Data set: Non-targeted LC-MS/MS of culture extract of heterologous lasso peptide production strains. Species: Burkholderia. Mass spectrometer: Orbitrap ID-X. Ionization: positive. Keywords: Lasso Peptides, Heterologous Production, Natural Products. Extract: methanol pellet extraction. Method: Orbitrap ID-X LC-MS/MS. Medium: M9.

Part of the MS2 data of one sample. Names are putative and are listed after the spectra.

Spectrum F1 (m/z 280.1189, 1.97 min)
>50%: m/z 91.054 [C7H7+ (C7H11NO5 lost)] / 116.071 [C5H10NO2+ (C9H8O3 lost)] / 120.081 [C8H10N+ (C6H8O5 lost)] / 132.081 [C9H10N+ (C5H8O5 lost)] / 136.076 [C8H10NO+ (C6H8O4 lost)] / 137.079
15-50%: m/z 70.065 [C4H8N+] / 87.031 / 103.054 [C8H7+ (C6H11NO5 lost)] / 117.074 / 130.065 [C9H8N+ (C5H10O5 lost)] / 131.058 / 156.081 [C11H10N+ (C3H8O5 lost)] / 234.113
Spectrum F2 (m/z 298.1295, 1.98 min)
>50%: m/z 120.081 [C8H10N+ (C6H10O6 lost)] / 132.081 [C9H10N+ (C5H10O6 lost)] / 234.113 [C13H16NO3+ (CH2O2 + H2O lost)]
15-50%: m/z 87.031 / 91.054 [C7H7+] / 130.065 [C9H8N+ (C5H12O6 lost)] / 131.058 / 144.081 [C10H10N+ (C4H10O6 lost)] / 156.081 [C11H10N+ (C3H10O6 lost)] / 262.108 [C14H16NO4+ (2 H2O lost)] / 280.119 [C14H18NO5+ (H2O lost)]
<15%: m/z 70.065 [C4H8N+] / 103.054 [C8H7+ (C6H13NO6 lost)] / 162.092 [C10H12NO+ (C4H8O5 lost)]
Spectrum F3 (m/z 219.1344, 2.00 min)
>50%: m/z 60.044 [C2H6NO+ (C7H13NO3 lost)] / 86.096 [C5H12N+ (C4H7NO4 lost)]
15-50%: m/z 132.102 [C6H14NO2+ (C3H5NO2 lost)]
<15%: m/z 173.129 [C8H17N2O2+ (CH2O2 lost)]
Spectrum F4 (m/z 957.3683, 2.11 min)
>50%: m/z 138.055 [C7H8NO2+] / 204.087 [C8H14NO5+]
15-50%: m/z 126.055 [C6H8NO2+] / 168.066 [C8H10NO3+] / 186.076 [C8H12NO4+] / 276.109 [C14H16N2O4+•] / 479.188
<15%: m/z 144.066 [C6H10NO3+] / 222.097 [C8H16NO6+] / 326.723 / 409.704 / 665.102 [C21H29O24+]
Spectrum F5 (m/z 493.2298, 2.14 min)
>50%: m/z 136.076 [C8H10NO+] / 231.098 [C9H15N2O5+] / 235.145 [C13H19N2O2+]
15-50%: m/z 72.081 [C4H10N+] / 160.061 [C6H10NO4+] / 263.139 [C14H19N2O3+]
<15%: m/z 142.049 [C6H8NO3+] / 196.061 [C9H10NO4+] / 213.088 / 249.037 / 322.017 / 334.178 / 399.029 / 447.356
Spectrum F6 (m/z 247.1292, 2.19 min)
>50%: m/z 86.096 [C5H12N+ (C5H7NO5 lost)] / 88.039 [C3H6NO2+ (C7H13NO3 lost)]
15-50%: m/z 110.023 [C5H4NO2+ (C5H15NO3 lost)] / 132.102 [C6H14NO2+ (C4H5NO3 lost)] / 141.102 [C7H13N2O+ (C3H6O4 lost)]
<15%: m/z 69.070 [C5H9+ (C5H10N2O5 lost)] / 70.029 [C3H4NO+ (C7H15NO4 lost)] / 72.081 [C4H10N+ (C6H9NO5 lost)] / 84.081 [C5H10N+ (C5H9NO5 lost)] / 85.039 [C3H5N2O+ (C7H14O4 lost)] / 98.024 [C4H4NO2+ (C6H15NO3 lost)] / 113.107 [C6H13N2+ (C4H6O5 lost)] / 166.087 [C9H12NO2+ (CH7NO3 lost)] / 201.124 [C9H17N2O3+ (CH2O2 lost)]
Spectrum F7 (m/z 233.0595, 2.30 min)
>50%: m/z 84.044 [C4H6NO+ (C4H7NO3S lost)]
15-50%: m/z 86.006 [C3H4NS+ (C5H9NO4 lost)] / 112.021 [C5H6NS+ (C3H7NO4 lost)] / 114.037 [C5H8NS+ (C3H5NO4 lost)] / 130.032 [C5H8NOS+ (C3H5NO3 lost)]
<15%: m/z 58.995 [C2H3S+ (C6H10N2O4 lost)] / 76.039 [C2H6NO2+ (C6H7NO2S lost)] / 81.057 / 85.011 [C4H5S+ (C4H8N2O4 lost)] / 102.037 [C4H8NS+ (C4H5NO4 lost)] / 116.016 [C4H6NOS+ (C4H7NO3 lost)] / 140.016 [C6H6NOS+ (C2H7NO3 lost)] / 143.027 [C5H7N2OS+ (C3H6O3 lost)] / 169.061 [C7H9N2O3+ (CH4OS lost)]
Spectrum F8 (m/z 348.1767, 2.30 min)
>50%: m/z 60.045 [C2H6NO+] / 86.097 [C5H12N+] / 132.103 [C6H14NO2+] / 173.130
15-50%: m/z 84.045 [C4H6NO+] / 130.051 / 136.063 [C7H8N2O+•] / 201.125 [C12H15N3+•] / 217.084 [C11H11N3O2+•] / 219.136 [C12H17N3O+•]
<15%: m/z 88.040 [C3H6NO2+] / 155.119 / 171.078 / 199.073
Spectrum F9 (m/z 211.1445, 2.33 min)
>50%: m/z 70.065 [C4H8N+ (C7H11NO2 lost)]
15-50%: m/z 86.096 [C5H12N+ (C6H7NO2 lost)] / 98.060 [C5H8NO+ (C6H11NO lost)] / 187.917 / 211.145 [C11H19N2O2+ (precursor)]
<15%: m/z 55.054 / 69.070 / 72.081 / 85.065 / 96.081 / 99.092 / 113.060 / 126.091 / 128.107
Spectrum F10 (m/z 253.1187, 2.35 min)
>50%: m/z 60.044 [C2H6NO+ (C10H11NO3 lost)] / 120.081 [C8H10N+ (C4H7NO4 lost)]
15-50%: m/z 166.086 [C9H12NO2+ (C3H5NO2 lost)]
<15%: m/z 103.039
Spectrum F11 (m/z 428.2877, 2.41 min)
>50%: m/z 70.065 [C4H8N+] / 183.149 [C10H19N2O+] / 218.150 [C9H20N3O3+]
15-50%: m/z 129.102 [C6H13N2O+] / 136.062 [C5H6N5+] / 147.113 [C6H15N2O2+] / 211.144 [C11H19N2O2+] / 428.289 [C20H38N5O5+ (precursor)]
<15%: m/z 84.081 [C5H10N+] / 86.096 [C5H12N+] / 130.086 [C6H12NO2+] / 200.139 [C9H18N3O2+] / 282.182 / 331.236
Spectrum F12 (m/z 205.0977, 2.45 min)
>50%: m/z 118.065 [C8H8N+ (piece *c1c[nH]c2ccccc12)] / 146.060 [C9H8NO+ (C2H5NO lost)]
15-50%: m/z 132.081 [C9H10N+ (piece *Cc1c[nH]c2ccccc12)] / 144.081 [C10H10N+ (CH3NO2 lost)] / 188.071 [C11H10NO2+ (NH3 lost)]
<15%: m/z 130.065 [C9H8N+ indolylmethyl (quinolinium)] / 142.065 [C10H8N+ (CH5NO2 lost)] / 143.073 / 159.092 [C10H11N2+ tryptophan immonium] / 170.060 [C11H8NO+ (H2O + NH3 lost)]
Spectrum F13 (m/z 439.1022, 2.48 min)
>50%: m/z 243.088 / 341.126 [C17H17N4O4+ (H3PO4 lost)] / 439.103 [C17H20N4O8P+ (precursor)]
15-50%: m/z 81.033 [C5H5O+] / 98.984 [H4O4P+] / 99.044 [C5H7O2+] / 172.087 [C10H10N3+] / 323.115 [C15H20N2O4P+ (C2N2O4 lost)] / 334.096 [C15H17N3O4P+ (C2H3NO4 lost)] / 359.137 / 396.098 / 421.093
<15%: m/z 224.119 / 254.129 [C15H16N3O+ (C2H4NO7P lost)]
Spectrum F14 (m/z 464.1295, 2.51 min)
>50%: m/z 317.076
15-50%: m/z 198.038 [C7H5N5NaO+] / 289.079 [C12H14N2NaO5+ (C7H5N5O lost)] / 295.094 / 335.086 [C14H12N6NaO3+ (C5H7NO3 lost)] / 464.128 [C19H19N7NaO6+ (precursor)]
<15%: m/z 317.118
Spectrum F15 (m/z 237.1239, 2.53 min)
>50%: m/z 120.081 [C8H10N+ (C4H7NO3 lost)]
15-50%: m/z 55.934 / 166.087 [C9H12NO2+ (C3H5NO lost)]
Spectrum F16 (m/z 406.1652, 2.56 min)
>50%: m/z 76.021 [C2H6NS+] / 162.022 [C5H8NO3S+] / 179.049 / 259.112 [C11H19N2O3S+ (C5H9NO4 lost)]
15-50%: m/z 99.080 [C6H11O+] / 116.017 [C4H6NOS+] / 144.012 [C5H6NO2S+] / 233.059 [C8H13N2O4S+ (C8H15NO3 lost)]
<15%: m/z 70.065 [C4H8N+] / 84.044 [C4H6NO+] / 115.057 [C6H11S+] / 130.050 [C5H8NO3+] / 174.095 [C8H16NOS+] / 203.049
Spectrum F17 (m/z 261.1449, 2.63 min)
>50%: m/z 84.044 [C4H6NO+ (C7H15NO4 lost)] / 86.096 [C5H12N+ (C6H9NO5 lost)]
15-50%: m/z 70.065 [C4H8N+ (C7H13NO5 lost)] / 107.049 [C7H7O+ (C4H14N2O4 lost)] / 132.102 [C6H14NO2+ (C5H7NO3 lost)] / 136.076 [C8H10NO+ (C3H11NO4 lost)]
<15%: m/z 86.060 [C4H8NO+ (C7H13NO4 lost)] / 120.081 [C8H10N+ (C3H11NO5 lost)] / 130.050 [C5H8NO3+ (C6H13NO2 lost)] / 198.113 [C10H16NO3+ (CH5NO2 lost)]
Spectrum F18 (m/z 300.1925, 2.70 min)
>50%: m/z 70.065 [C4H8N+]
15-50%: m/z 229.155 [C11H21N2O3+ (C3H5NO lost)]
<15%: m/z 141.102 [C7H13N2O+ (C7H13NO3 lost)]
Spectrum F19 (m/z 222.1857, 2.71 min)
>50%: m/z 91.054 [C7H7+ (C7H17NO lost)]
15-50%: m/z 58.065 [C3H8N+ (C11H16O lost)]
<15%: m/z 130.123 [C7H16NO+ (C7H8 lost)] / 222.186 [C14H24NO+ (precursor)]
Spectrum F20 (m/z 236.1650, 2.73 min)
>50%: m/z 91.054 [C7H7+ (C7H15NO2 lost)] / 92.057
<15%: m/z 55.054 [C4H7+ (C10H15NO2 lost)] / 55.934 / 101.060 [C5H9O2+ (C9H13N lost)] / 102.063 / 144.102 [C7H14NO2+ (C7H8 lost)] / 145.105

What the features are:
F1 (280.1189): Ion formula C14H18NO5+; adduct and structure open. May be an in-source fragment of F2.
F2 (298.1295): C14H20NO6+; most likely C14H19NO6 as [M+H]+. No structure assigned. Class: Carboxylic acids and derivatives.
Ranked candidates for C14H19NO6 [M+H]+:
O=C(O)C(Cc1ccccc1)NCC(=O)C(O)C(O)CO 0.11
O=C(O)C(Cc1ccccc1)NCC1(O)OCC(O)C1O 0.09
O=CC(NC(Cc1ccccc1)C(=O)O)C(O)C(O)CO (in silico) 0.05
other 0.75
F3 (219.1344): Neutral formula C9H18N2O4 ([M+H]+); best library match Serylleucine, SMILES CC(C)CC(NC(=O)C(N)CO)C(=O)O. Stereochemistry is not determined.
F4 (957.3683): Ion formula C38H61N4O24+; adduct and structure open.
Ranked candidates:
CC(=O)NC1C(OC2C(CO)OC(OC3C(CO)OC(OC4C5COC(O5)C(NC(C)=O)C4OC(C)C(=O)O)C(NC(C)=O)C3O)C(NC(C)=O)C2OC(C)C(=O)O)OC(CO)C(O)C1O as [M+H]+ 0.27
opyranose, CC(=O)NC1C(OC2C(CO)OC(OC3C(CO)OC(OC4C(CO)OC(O)C(NC(C)=O)C4OC(C)C(=O)O)C(NC(C)=O)C3O)C(NC(C)=O)C2OC(C)C(=O)O)OC(CO)C(O)C1O as [M+H-H2O]+ 0.11
CC(=O)NC1C(O)OC(CO)C(OC2OC(CO)C(OC3OC(CO)C(OC4OC(CO)C(O)C(OC(C)C(=O)O)C4NC(C)=O)C(O)C3NC(C)=O)C(OC(C)C(=O)O)C2NC(C)=O)C1O as [M+H-H2O]+ 0.08
other 0.54
F5 (493.2298): Ion formula C23H33N4O8+; adduct and structure open.
F6 (247.1292): Formula C10H18N2O5, ion [M+H]+. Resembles aspartylleucine (OC(=O)CC(N)C(=O)NC(CC(C)C)C(=O)O) but not peak for peak; possibly an isomer.
F7 (233.0595): Ion formula C8H13N2O4S+; adduct and structure open.
F8 (348.1767): C14H26N3O7+; most likely C14H25N3O7 as [M+H]+. No structure assigned.
F9 (211.1445): C11H18N2O2, [M+H]+: Cyclo(proline-leucine) or an isomer (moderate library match). CC(C)CC1NC(=O)C2CCCN2C1=O
F10 (253.1187): Formula C12H16N2O4, ion [M+H]+. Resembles Ser-phe (NC(CO)C(=O)NC(Cc1ccccc1)C(=O)O) but not peak for peak; possibly an isomer.
F11 (428.2877): C20H38N5O5+; most likely C20H37N5O5 as [M+H]+. No structure assigned. Class: Polypeptides.
Ranked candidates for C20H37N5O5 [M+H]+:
CCC(C)C(NC(=O)C1CCCN1)C(=O)NC(C)C(=O)NC(CCCCN)C(=O)O (in silico) 0.14
CC(C)CC(NC(=O)C1CCCN1)C(=O)NC(C)C(=O)NC(CCCCN)C(=O)O (in silico) 0.04
other 0.82
F12 (205.0977): [M+H]+ of Tryptophan (C11H12N2O2); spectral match. NC(Cc1c[nH]c2ccccc12)C(=O)O
F13 (439.1022): Ion formula C17H20N4O8P+; adduct and structure open.
F14 (464.1295): Putatively folic acid (C19H19N7O6, [M+Na]+): N=c1nc(O)c2nc(CNc3ccc(C(=O)NC(CCC(=O)O)C(=O)O)cc3)cnc2[nH]1
F15 (237.1239): C12H17N2O3+; most likely C12H16N2O3 as [M+H]+. No structure assigned.
Ranked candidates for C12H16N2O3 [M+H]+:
2-(ethylcarbamoylamino)-3-phenylpropanoic acid, CCNC(=O)NC(Cc1ccccc1)C(=O)O 0.14
Ala-phe, CC(N)C(=O)NC(Cc1ccccc1)C(=O)O 0.11
beta-Ala-Phe, NCCC(=O)NC(Cc1ccccc1)C(=O)O 0.05
other 0.70
F16 (406.1652): C16H28N3O7S+; most likely C16H27N3O7S as [M+H]+. No structure assigned.
Ranked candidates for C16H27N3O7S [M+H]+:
CCCC(CC=O)SCC(NC(=O)CCC(N)C(=O)O)C(=O)NCC(=O)O 0.18
other 0.82
F17 (261.1449): C11H21N2O5+; most likely C11H20N2O5 as [M+H]+. No structure assigned. Class: Carboxylic acids and derivatives.
Ranked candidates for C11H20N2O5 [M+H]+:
Glu-Leu, CC(C)CC(NC(=O)C(N)CCC(=O)O)C(=O)O 0.24
glutamylisoleucine, CCC(C)C(NC(=O)C(N)CCC(=O)O)C(=O)O 0.06
other 0.70
F18 (300.1925): C14H26N3O4+; most likely C14H25N3O4 as [M+H]+. No structure assigned.
Ranked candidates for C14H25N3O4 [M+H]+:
Ala-Pro-Ile, CCC(C)C(NC(=O)C1CCCN1C(=O)C(C)N)C(=O)O 0.48
Ala-Pro-Leu, CC(C)CC(NC(=O)C1CCCN1C(=O)C(C)N)C(=O)O 0.12
other 0.40
F19 (222.1857): C14H24NO+; most likely C14H24NO as [M]+. No structure assigned. Class: Benzene and substituted derivatives.
Ranked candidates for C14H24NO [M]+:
C[N+](C)(CCCCCO)Cc1ccccc1 (in silico) 0.15
other 0.85
F20 (236.1650): Ion formula C14H22NO2+; adduct and structure open.
